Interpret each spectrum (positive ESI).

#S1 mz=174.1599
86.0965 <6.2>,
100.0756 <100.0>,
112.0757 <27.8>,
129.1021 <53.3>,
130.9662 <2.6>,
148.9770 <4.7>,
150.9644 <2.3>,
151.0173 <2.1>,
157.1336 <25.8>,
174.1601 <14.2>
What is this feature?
Composition C8H20N3O+; not identified further. (p = 1.00). Eluted at 350 s.

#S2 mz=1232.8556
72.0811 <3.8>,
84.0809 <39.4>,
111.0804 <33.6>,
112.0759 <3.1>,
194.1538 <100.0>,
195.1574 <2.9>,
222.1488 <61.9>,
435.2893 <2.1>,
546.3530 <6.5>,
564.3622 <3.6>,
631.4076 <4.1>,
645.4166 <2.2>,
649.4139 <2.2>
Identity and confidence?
Composition C63H114N11O13+; not identified further. Class: Peptidomimetics. (p = 0.92). Eluted at 393 s.

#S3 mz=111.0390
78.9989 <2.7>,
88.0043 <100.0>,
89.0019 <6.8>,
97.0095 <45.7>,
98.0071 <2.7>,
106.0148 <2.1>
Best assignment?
No annotation. Eluted at 831 s.

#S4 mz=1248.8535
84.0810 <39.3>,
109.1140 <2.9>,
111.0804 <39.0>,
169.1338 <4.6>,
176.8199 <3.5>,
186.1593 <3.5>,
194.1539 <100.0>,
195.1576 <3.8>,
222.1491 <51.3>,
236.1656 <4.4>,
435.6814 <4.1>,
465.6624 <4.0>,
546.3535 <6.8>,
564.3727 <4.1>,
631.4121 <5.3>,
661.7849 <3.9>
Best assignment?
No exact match. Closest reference: Leucinostatin B, CCC(=O)CC(O)CC(C)CC(NC(=O)C1CC(C)CN1C(=O)C=CC(C)CC)C(=O)NC(C(=O)NC(C)(C)C(=O)NC(CC(C)C)C(=O)NC(CC(C)C)C(=O)NC(C)(C)C(=O)NC(C)(C)C(=O)NCCC(=O)NC(C)CNC)C(O)C(C)C ([M+H]+ 1204.8279), shifted by +44.0262 (+C2H4O). That gives C63H113N11O14 ([M+H]+). Eluted at 346 s.

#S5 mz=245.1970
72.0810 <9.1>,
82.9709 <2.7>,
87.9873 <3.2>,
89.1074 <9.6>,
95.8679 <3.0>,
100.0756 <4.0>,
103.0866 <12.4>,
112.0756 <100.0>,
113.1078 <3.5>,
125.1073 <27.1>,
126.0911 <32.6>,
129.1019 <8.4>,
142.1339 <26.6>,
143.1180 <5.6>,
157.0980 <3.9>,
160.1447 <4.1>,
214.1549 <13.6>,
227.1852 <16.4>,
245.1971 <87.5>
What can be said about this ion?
Assigned ions: 126.0911 C7H12NO+, 112.0756 C6H10NO+. Formula C11H24N4O2 ([M+H]+), rings plus double bonds: 2. No structure assigned. Eluted at 331 s.

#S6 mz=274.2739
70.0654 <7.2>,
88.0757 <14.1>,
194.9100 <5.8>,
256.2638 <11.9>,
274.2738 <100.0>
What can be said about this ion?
Peaks explained: 256.2638 C16H34NO+, 88.0757 C4H10NO+, 70.0654 C4H8N+. Ion C16H36NO2+, likely [M+H]+ of C16H35NO2; structure open. (p = 0.91). Eluted at 595 s.
Structure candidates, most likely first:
  Lauryldiethanolamine, CCCCCCCCCCCCN(CCO)CCO as [M+H]+, p=34%
  Palmitic acid, CCCCCCCCCCCCCCCC(=O)O as [M+NH4]+, p=8%
  not listed, p=58%

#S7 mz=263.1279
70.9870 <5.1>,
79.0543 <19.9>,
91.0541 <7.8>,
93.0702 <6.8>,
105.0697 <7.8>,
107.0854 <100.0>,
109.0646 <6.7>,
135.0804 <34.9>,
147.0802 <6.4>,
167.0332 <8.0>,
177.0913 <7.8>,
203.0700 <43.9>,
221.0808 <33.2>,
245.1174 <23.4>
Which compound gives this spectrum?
Composition C15H19O4+; not identified further. (p = 1.00). Eluted at 233 s.

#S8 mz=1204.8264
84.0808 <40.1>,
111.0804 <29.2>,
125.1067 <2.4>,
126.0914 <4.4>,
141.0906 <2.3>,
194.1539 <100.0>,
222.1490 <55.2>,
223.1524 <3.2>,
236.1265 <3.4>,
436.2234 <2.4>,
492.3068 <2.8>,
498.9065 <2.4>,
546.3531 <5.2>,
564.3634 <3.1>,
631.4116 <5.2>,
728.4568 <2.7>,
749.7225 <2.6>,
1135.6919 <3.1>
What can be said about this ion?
Assigned ions: 222.1490 C13H20NO2+, 194.1539 C12H20NO+. Putatively Leucinostatin B (C61H109N11O13, [M+H]+): CCC(C)C=CC(=O)N1CC(C)CC1C(=O)NC(CC(C)CC(O)CC(=O)CC)C(=O)NC(C(=O)NC(C)(C)C(=O)NC(CC(C)C)C(=O)NC(CC(C)C)C(=O)NC(C)(C)C(=O)NC(C)(C)C(=O)NCCC(=O)NC(C)CNC)C(O)C(C)C No standard was run, so an isomer is possible. Belongs to Organic acids and derivatives / Carboxylic acids and derivatives. Eluted at 260 s.

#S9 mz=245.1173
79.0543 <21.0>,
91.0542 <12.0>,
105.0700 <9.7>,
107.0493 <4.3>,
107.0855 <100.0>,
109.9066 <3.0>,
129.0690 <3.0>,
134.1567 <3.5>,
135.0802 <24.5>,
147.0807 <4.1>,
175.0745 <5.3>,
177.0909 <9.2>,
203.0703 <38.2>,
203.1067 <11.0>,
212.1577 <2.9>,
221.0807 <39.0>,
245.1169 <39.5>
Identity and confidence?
Composition C15H17O3+; not identified further. (p = 1.00) May be an in-source fragment of S7. Eluted at 232 s.

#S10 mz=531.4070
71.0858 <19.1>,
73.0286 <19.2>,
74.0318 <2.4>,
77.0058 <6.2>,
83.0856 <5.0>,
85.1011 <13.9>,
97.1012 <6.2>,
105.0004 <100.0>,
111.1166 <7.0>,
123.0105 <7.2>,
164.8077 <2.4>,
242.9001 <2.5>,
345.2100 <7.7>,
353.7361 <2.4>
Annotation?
Assigned ions: 105.0004 C3H5O2S+, 73.0286 C3H5O2+. Level 3: C30H58O5S | [M+H]+ | CCCCCCCCCCCCOC(=O)CCSCCC(=O)OCCCCCCC(O)CCCCC or isomer Chain isomers are possible. Belongs to Carboxylic acids and derivatives. Eluted at 925 s.

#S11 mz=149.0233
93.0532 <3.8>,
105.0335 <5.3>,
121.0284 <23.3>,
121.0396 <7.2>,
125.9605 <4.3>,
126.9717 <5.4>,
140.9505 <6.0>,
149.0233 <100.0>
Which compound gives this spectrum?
Fragments: 121.0284 C7H5O2+, 105.0335 C7H5O+. Composition C8H5O3+; not identified further. (p = 0.95). Eluted at 561 s.

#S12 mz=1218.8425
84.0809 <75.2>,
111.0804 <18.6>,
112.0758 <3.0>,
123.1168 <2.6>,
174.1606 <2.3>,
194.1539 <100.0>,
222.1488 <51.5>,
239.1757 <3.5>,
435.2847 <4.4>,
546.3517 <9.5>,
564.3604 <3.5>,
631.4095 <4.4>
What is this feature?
Assigned ions: 194.1539 C12H20NO+, 84.0809 C5H10N+. Neutral formula C62H111N11O13 ([M+H]+); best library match Leucinostatin A, SMILES CCC(=O)CC(O)CC(C)CC(NC(=O)C1CC(C)CN1C(=O)C=CC(C)CC)C(=O)NC(C(=O)NC(C)(C)C(=O)NC(CC(C)C)C(=O)NC(CC(C)C)C(=O)NC(C)(C)C(=O)NC(C)(C)C(=O)NCCC(=O)NC(C)CN(C)C)C(O)C(C)C. No standard was run, so an isomer is possible. Belongs to Organic acids and derivatives > Peptidomimetics. Eluted at 344 s.

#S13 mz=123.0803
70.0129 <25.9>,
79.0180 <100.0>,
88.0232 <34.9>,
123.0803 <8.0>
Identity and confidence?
Ion C8H11O+, likely [M+H]+ of C8H10O; structure open. (p = 0.95). Eluted at 634 s.

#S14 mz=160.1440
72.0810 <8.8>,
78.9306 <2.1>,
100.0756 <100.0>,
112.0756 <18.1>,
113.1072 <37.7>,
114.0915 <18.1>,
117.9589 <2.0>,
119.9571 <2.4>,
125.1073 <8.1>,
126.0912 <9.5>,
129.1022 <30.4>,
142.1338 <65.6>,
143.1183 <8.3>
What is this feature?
Fragments: 142.1338 C7H16N3+, 129.1022 C6H13N2O+, 114.0915 C6H12NO+, 113.1072 C6H13N2+, 100.0756 C5H10NO+, 72.0810 C4H10N+. Ion C7H18N3O+, likely [M+H]+ of C7H17N3O; structure open. (p = 0.78). Eluted at 340 s.

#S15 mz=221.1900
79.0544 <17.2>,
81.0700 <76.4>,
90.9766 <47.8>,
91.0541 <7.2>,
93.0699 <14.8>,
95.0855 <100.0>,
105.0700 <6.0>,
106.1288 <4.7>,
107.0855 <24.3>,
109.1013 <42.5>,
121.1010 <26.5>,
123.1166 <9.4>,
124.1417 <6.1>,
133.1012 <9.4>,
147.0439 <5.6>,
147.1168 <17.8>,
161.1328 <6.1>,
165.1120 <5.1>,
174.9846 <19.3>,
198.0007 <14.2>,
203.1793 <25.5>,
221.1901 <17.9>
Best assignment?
Composition C15H25O+; not identified further. (p = 1.00). Eluted at 222 s.

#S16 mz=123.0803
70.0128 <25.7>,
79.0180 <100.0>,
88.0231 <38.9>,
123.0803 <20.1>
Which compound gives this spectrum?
Ion C8H11O+, likely [M+H]+ of C8H10O; structure open. (p = 0.96). Eluted at 725 s.

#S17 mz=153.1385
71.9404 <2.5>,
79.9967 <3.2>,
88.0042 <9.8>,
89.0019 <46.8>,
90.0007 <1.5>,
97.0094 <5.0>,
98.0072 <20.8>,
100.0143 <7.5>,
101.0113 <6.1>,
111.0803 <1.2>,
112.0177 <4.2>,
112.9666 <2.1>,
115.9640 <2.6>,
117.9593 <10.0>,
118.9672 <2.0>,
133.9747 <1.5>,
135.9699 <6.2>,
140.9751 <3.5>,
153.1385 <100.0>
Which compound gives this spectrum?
Not annotated. Eluted at 717 s.

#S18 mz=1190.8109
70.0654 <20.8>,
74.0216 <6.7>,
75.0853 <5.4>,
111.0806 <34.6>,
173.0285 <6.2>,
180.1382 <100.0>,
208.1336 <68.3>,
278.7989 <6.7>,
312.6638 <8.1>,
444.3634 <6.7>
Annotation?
[M+H]+ of C60H107N11O13: CCC(=O)CC(O)CC(C)CC(NC(=O)C1CC(C)CN1C(=O)C=CC(C)CC)C(=O)NC(C(=O)NC(C)(C)C(=O)NC(CC(C)C)C(=O)NC(CC(C)C)C(=O)NC(C)(C)C(=O)NC(C)(C)C(=O)NCCC(=O)NC(C)CN)C(O)C(C)C, or an isomer much like it. Class: Peptidomimetics. (p = 0.99). Eluted at 297 s.
Structure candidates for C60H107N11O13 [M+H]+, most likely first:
  CCC(=O)CC(O)CC(C)CC(NC(=O)C1CC(C)CN1C(=O)C=CC(C)CC)C(=O)NC(C(=O)NC(C)(C)C(=O)NC(CC(C)C)C(=O)NC(CC(C)C)C(=O)NC(C)(C)C(=O)NC(C)(C)C(=O)NCCC(=O)NC(C)CN)C(O)C(C)C, p=40%
  CCC(=O)CC(O)CC(C)CC(NC(=O)C1CCCN1C(=O)C=CC(C)CC)C(=O)NC(C(=O)NC(C)(C)C(=O)NC(CC(C)C)C(=O)NC(CC(C)C)C(=O)NC(C)(C)C(=O)NC(C)(C)C(=O)NCCC(=O)NC(C)CNC)C(O)C(C)C, p=20%
  not listed, p=40%

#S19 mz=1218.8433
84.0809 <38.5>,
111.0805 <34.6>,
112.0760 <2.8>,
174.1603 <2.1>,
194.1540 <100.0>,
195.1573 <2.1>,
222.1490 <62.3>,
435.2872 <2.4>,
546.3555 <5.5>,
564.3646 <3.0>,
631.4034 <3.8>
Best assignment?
Peaks explained: 222.1490 C13H20NO2+, 194.1540 C12H20NO+, 84.0809 C5H10N+. [M+H]+ of Leucinostatin A (C62H111N11O13); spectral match. CC(C)(NC(=O)C(NC(=O)C(CC(C)CC(O)CC(=O)CC)NC(=O)C1CC(C)CN1C(=O)C=CC(C)CC)C(O)C(C)C)C(=O)NC(CC(C)C)C(=O)NC(CC(C)C)C(=O)NC(C)(C)C(=O)NC(C)(C)C(=O)NCCC(=O)NC(C)CN(C)C No standard was run, so an isomer is possible. Class: Organic acids and derivatives > Peptidomimetics. Eluted at 376 s.

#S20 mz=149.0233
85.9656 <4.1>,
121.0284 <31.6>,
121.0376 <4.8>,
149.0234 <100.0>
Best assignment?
Composition C8H5O3+; not identified further. (p = 0.98). Eluted at 530 s.

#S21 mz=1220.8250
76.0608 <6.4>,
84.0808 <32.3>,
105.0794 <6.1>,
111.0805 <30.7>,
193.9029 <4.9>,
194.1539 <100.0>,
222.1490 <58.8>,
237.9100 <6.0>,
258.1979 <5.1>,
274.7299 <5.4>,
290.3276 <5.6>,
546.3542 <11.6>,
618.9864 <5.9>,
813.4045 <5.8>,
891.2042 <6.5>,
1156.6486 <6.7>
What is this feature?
Fragment formulas: 222.1490 C13H20NO2+, 194.1539 C12H20NO+, 84.0808 C5H10N+. Ion C61H110N11O14+, likely [M+H]+ of C61H109N11O14; structure open. Class: Peptidomimetics. (p = 0.90). Eluted at 417 s.
Structure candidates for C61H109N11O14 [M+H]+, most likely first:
  CCC(=O)CC(O)CC(C)CC(NC(=O)C1CC(C)CN1C(=O)C=CC(C)CC)C(=O)NC(C(=O)NC(C)(C)C(=O)NC(CC(C)C)C(=O)NC(CC(C)C)C(=O)NC(C)(C)C(=O)NC(C)(C)C(=O)NCCC(=O)NC(C)CCON)C(O)C(C)C (in silico), p=14%
  not listed, p=86%

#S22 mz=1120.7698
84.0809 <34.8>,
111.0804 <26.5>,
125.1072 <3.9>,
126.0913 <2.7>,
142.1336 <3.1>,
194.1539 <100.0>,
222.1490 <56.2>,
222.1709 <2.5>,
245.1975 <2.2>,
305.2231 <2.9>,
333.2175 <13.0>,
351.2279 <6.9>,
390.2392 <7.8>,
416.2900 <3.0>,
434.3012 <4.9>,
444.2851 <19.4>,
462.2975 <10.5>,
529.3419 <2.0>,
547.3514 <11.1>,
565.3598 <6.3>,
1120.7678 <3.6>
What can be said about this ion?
Composition C56H102N11O12+; not identified further. Class: Peptidomimetics. (p = 0.97). Eluted at 324 s.

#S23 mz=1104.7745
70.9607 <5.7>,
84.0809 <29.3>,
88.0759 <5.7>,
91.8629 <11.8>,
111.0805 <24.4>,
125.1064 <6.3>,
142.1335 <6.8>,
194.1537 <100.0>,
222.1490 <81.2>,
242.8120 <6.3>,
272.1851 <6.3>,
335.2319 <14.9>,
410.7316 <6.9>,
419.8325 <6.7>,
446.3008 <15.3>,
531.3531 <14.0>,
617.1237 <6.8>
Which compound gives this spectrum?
Fragments: 222.1490 C13H20NO2+, 194.1537 C12H20NO+, 84.0809 C5H10N+. Ion C56H102N11O11+, likely [M+H]+ of C56H101N11O11; structure open. Class: Peptidomimetics. (p = 0.72). Eluted at 326 s.
Structure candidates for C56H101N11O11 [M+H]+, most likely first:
  CCC(C)C=CC(=O)N1CC(C)CC1C(=O)NC(CC(C)C)C(=O)NC(C(=O)NC(C)(C)C(=O)NC(CC(C)C)C(=O)NC(CC(C)C)C(=O)NC(C)(C)C(=O)NC(C)(C)C(=O)NCCC(=O)NC(C)CNC)C(O)C(C)C, p=26%
  not listed, p=74%

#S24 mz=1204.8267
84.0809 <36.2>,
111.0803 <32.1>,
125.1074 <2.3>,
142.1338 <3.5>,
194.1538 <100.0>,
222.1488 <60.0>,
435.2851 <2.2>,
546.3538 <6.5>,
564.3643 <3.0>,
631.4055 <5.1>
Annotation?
Fragments: 222.1488 C13H20NO2+, 194.1538 C12H20NO+, 142.1338 C7H16N3+, 125.1074 C7H13N2+, 111.0803 C7H11O+, 84.0809 C5H10N+. [M+H]+, C61H109N11O13, CCC(=O)CC(O)CC(C)CC(NC(=O)C1CC(C)CN1C(=O)C=CC(C)CC)C(=O)NC(C(=O)NC(C)(C)C(=O)NC(CC(C)C)C(=O)NC(CC(C)C)C(=O)NC(C)(C)C(=O)NC(C)(C)C(=O)NCCC(=O)NC(C)CNC)C(O)C(C)C, Leucinostatin B [level 2] Stereochemistry is not determined. Compound class: Organic acids and derivatives > Carboxylic acids and derivatives. Eluted at 347 s.

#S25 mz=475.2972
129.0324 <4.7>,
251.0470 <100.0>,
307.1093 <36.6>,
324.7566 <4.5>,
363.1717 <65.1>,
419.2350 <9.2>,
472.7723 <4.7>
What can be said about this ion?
Ion C28H44O4P+, likely [M+H]+ of C28H43O4P; structure open. Class: Organic phosphoric acids and derivatives. (p = 0.98). Eluted at 523 s.
Structure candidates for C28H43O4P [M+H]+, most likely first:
  bis(2,4-ditert-butylphenyl) hydrogen phosphate, CC(C)(C)c1ccc(OP(=O)(O)Oc2ccc(C(C)(C)C)cc2C(C)(C)C)c(C(C)(C)C)c1, p=35%
  not listed, p=65%

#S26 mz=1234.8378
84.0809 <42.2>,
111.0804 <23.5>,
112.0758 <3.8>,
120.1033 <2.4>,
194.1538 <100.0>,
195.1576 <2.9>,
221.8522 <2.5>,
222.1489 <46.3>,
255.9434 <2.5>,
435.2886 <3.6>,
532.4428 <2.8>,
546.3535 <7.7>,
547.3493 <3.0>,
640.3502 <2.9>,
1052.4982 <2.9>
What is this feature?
Composition C62H112N11O14+; not identified further. Class: Peptidomimetics. (p = 1.00). Eluted at 293 s.

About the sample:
MS platform: Q Exactive
Run type: standard
Method: Q Exactive, Scherzo column
Material: leucinostatin A and B authentic standard
Study: Fungal symbiont annotation validation
Keywords: Fungal symbiont
